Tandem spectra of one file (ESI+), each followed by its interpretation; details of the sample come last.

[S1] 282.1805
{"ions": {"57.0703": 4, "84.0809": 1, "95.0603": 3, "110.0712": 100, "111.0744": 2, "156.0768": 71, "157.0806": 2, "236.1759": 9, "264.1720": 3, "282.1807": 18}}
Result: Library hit: C(=O)(O)C(Cc1c[nH]cn1)NC(=O)CCCCCCC; C14H23N3O3; [M+H]+. Ambiguous: His-C8:0 (CCCCCCCC(=O)NC(Cc1ncc[nH]1)C(=O)O) fits too. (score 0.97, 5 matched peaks). Observed at 3.2 min.
Peaks: 95.0603 C5H7N2+; 110.0712 C5H8N3+; 156.0768 C6H10N3O2+; 236.1759 C13H22N3O+ (loss of CH2O2); 282.1807 C14H24N3O3+ (precursor)

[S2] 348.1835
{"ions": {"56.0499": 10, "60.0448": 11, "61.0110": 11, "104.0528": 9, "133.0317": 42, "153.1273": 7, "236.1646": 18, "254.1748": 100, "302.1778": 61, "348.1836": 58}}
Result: C16H30NO5S+; most likely C16H29NO5S as [M+H]+. No structure assigned. Class: Carboxylic acids and derivatives. Observed at 3.1 min.
Peaks: 56.0499 C3H6N+; 60.0448 C2H6NO+; 61.0110 C2H5S+; 104.0528 C4H10NS+; 133.0317 C5H9O2S+; 153.1273 C10H17O+; 236.1646 C14H22NO2+; 254.1748 C14H24NO3+ (loss of C2H6O2S); 302.1778 C15H28NO3S+ (loss of CH2O2); 348.1836 C16H30NO5S+ (precursor)
Ranked candidates for C16H29NO5S [M+H]+: CSCCC(NC(=O)CCCCCCCCCC(=O)O)C(=O)O (in silico) (0.14); not listed (0.86)

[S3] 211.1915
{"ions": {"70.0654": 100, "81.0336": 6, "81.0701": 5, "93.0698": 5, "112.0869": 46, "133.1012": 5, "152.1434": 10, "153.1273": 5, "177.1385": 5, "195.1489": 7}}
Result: The ion is C11H23N4+. Observed at 3.0 min.
Peaks: 70.0654 C4H8N+; 81.0701 C6H9+; 93.0698 C7H9+; 112.0869 C5H10N3+ (loss of C6H13N); 152.1434 C10H18N+ (loss of CH5N3)

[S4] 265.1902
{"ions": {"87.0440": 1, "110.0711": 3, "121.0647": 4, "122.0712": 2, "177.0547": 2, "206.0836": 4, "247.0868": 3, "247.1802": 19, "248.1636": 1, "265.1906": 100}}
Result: The ion is C15H25N2O2+. Observed at 3.2 min.
Peaks: 87.0440 C4H7O2+; 121.0647 C8H9O+; 247.1802 C15H23N2O+ (loss of H2O); 248.1636 C15H22NO2+ (loss of NH3); 265.1906 C15H25N2O2+ (precursor)
Ranked candidates: Ketobemidone, CCC(=O)C1(c2cccc(O)c2)CCN(C)CC1 as [M+NH4]+ (0.24); Methoxetamine, CCNC1(c2cccc(OC)c2)CCCCC1=O as [M+NH4]+ (0.12); Sophoranol, O=C1CCCC2C3CCCN4CCCC(O)(CN12)C34 as [M+H]+ (0.05); O=C1CCCC2(O)C3CCCN4CCCC(CN12)C34 as [M+H]+ (0.05); 6.beta.-Hydroxylupanine, O=C1CCCC2C3CC(C4CCCCN4C3)C(O)N12 as [M+H]+ (0.05); not listed (0.49)

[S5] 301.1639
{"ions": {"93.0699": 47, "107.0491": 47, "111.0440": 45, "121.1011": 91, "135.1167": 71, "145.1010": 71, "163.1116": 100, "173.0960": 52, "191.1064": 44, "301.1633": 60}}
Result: The ion is C15H25O6+. Observed at 3.2 min.
Peaks: 93.0699 C7H9+; 107.0491 C7H7O+; 111.0440 C6H7O2+; 121.1011 C9H13+; 135.1167 C10H15+; 145.1010 C11H13+; 163.1116 C11H15O+; 173.0960 C12H13O+; 191.1064 C12H15O2+; 301.1633 C15H25O6+ (precursor)

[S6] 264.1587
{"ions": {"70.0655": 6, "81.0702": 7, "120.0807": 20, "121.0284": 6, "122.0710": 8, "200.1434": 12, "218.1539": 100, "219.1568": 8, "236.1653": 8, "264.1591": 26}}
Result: The ion is C15H22NO3+. Observed at 3.1 min.
Peaks: 70.0655 C4H8N+; 81.0702 C6H9+; 120.0807 C8H10N+; 121.0284 C7H5O2+; 200.1434 C14H18N+ (loss of CH2O2 + H2O); 218.1539 C14H20NO+ (loss of CH2O2); 236.1653 C14H22NO2+ (loss of CO); 264.1591 C15H22NO3+ (precursor)

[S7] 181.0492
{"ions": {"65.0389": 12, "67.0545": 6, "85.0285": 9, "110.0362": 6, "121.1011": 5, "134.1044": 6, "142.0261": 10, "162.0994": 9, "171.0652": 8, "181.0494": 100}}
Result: The ion is C9H9O4+. Observed at 3.2 min.
Peaks: 65.0389 C5H5+; 67.0545 C5H7+; 85.0285 C4H5O2+ (loss of C5H4O2); 110.0362 C6H6O2+•; 142.0261 C6H6O4+•; 181.0494 C9H9O4+ (precursor)

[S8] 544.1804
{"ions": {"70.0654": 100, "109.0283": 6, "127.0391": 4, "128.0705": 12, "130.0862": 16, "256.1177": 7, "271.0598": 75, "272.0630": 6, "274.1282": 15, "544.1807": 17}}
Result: The ion is C27H30NO11+. Observed at 3.1 min.
Peaks: 70.0654 C4H8N+; 109.0283 C6H5O2+; 127.0391 C6H7O3+; 128.0705 C6H10NO2+; 130.0862 C6H12NO2+; 256.1177 C12H18NO5+; 271.0598 C15H11O5+; 274.1282 C12H20NO6+; 544.1807 C27H30NO11+ (precursor)

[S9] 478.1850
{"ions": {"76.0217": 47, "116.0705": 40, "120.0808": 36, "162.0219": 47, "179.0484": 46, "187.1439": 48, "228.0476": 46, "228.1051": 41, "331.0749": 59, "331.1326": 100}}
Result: C19H32N3O9S+; most likely C19H31N3O9S as [M+H]+. No structure assigned. Class: Carboxylic acids and derivatives. Observed at 3.1 min.
Peaks: 76.0217 C2H6NS+; 116.0705 C5H10NO2+; 120.0808 C8H10N+; 162.0219 C5H8NO3S+; 187.1439 C9H19N2O2+; 228.0476 C13H10NOS+; 228.1051 C11H18NO2S+; 331.0749 C16H15N2O4S+; 331.1326 C14H23N2O5S+
Ranked candidates for C19H31N3O9S [M+H]+: CCCCCC(=O)CC(SCC(NC(=O)CCC(N)C(=O)O)C(=O)NCC(=O)O)C(=O)O (in silico) (0.06); CCCCCC(=O)C(CC(=O)O)SCC(NC(=O)CCC(N)C(=O)O)C(=O)NCC(=O)O (in silico) (0.04); not listed (0.90)

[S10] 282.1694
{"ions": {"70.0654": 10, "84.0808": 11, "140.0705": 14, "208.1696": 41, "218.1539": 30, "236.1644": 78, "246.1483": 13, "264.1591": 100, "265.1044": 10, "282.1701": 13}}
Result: C15H24NO4+; most likely C15H23NO4 as [M+H]+. No structure assigned. Observed at 3.1 min.
Peaks: 70.0654 C4H8N+; 84.0808 C5H10N+; 140.0705 C7H10NO2+; 208.1696 C13H22NO+ (loss of C2H2O3); 218.1539 C14H20NO+ (loss of CH2O2 + H2O); 236.1644 C14H22NO2+ (loss of CH2O2); 246.1483 C15H20NO2+ (loss of 2 H2O); 264.1591 C15H22NO3+ (loss of H2O); 282.1701 C15H24NO4+ (precursor)
Ranked candidates for C15H23NO4 [M+H]+: Myxofacycline C, CC(C)CCCCC(=O)c1cc(CCCC(=O)O)no1 (0.09); CCC1C(=O)NC(C=O)(C(O)C2C=CCCC2)C1(C)O (0.07); Dainic Acid A, CC(C)=CCC=C(C)C1CNC(C(=O)O)C1CC(=O)O (0.06); CC12OC(=O)C1(CC1CCCCC1)NC(=O)C2CCO (in silico) (0.04); CC=CCCCCC(O)C12NC(=O)C(C)C1(C)OC2=O (0.04); not listed (0.70)

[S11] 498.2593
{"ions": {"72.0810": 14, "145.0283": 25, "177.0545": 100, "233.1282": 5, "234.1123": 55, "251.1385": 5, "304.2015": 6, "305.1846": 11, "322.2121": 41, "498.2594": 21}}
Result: Level 2: Di-feruloyl-spermidine | C27H35N3O6 | [M+H]+ | COc1cc(C=CC(=O)NCCCCNCCCNC(=O)C=Cc2ccc(O)c(OC)c2)ccc1O Regioisomers cannot be ruled out by MS2. Compound class: Benzenoids > Phenols. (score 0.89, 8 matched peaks). Observed at 3.1 min.
Peaks: 145.0283 C9H5O2+; 177.0545 C10H9O3+ feruloyl acylium; 234.1123 C13H16NO3+ (piece *CCCNC(=O)C=Cc1ccc(O)c(OC)c1); 305.1846 C17H25N2O3+; 322.2121 C17H28N3O3+; 498.2594 C27H36N3O6+ (precursor)

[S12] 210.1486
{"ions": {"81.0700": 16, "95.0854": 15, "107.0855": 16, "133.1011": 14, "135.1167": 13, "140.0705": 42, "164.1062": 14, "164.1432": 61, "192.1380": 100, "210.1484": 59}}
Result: C12H20NO2+; most likely C12H19NO2 as [M+H]+. No structure assigned. Observed at 3.2 min.
Peaks: 81.0700 C6H9+; 95.0854 C7H11+; 107.0855 C8H11+; 133.1011 C10H13+ (loss of C2H7NO2); 135.1167 C10H15+ (loss of C2H5NO2); 140.0705 C7H10NO2+ (loss of C5H10); 164.1062 C10H14NO+ (loss of C2H6O); 164.1432 C11H18N+ (loss of CH2O2); 192.1380 C12H18NO+ (loss of H2O); 210.1484 C12H20NO2+ (precursor)

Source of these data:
Source given for the study: C57BL/6N
MS platform: Q Exactive
Study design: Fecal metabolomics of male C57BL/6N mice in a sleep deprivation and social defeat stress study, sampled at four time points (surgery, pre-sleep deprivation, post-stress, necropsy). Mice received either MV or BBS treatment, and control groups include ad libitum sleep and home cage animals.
Sample metadata: time: necropsy; extract: methanol-water (1:1); method: C18 reverse phase, positive mode, Q Exactive; latitude and longitude as deposited: 42.06 N, 87.67 W; material: control food
Dataset: ONR Primary - Stool
Accession: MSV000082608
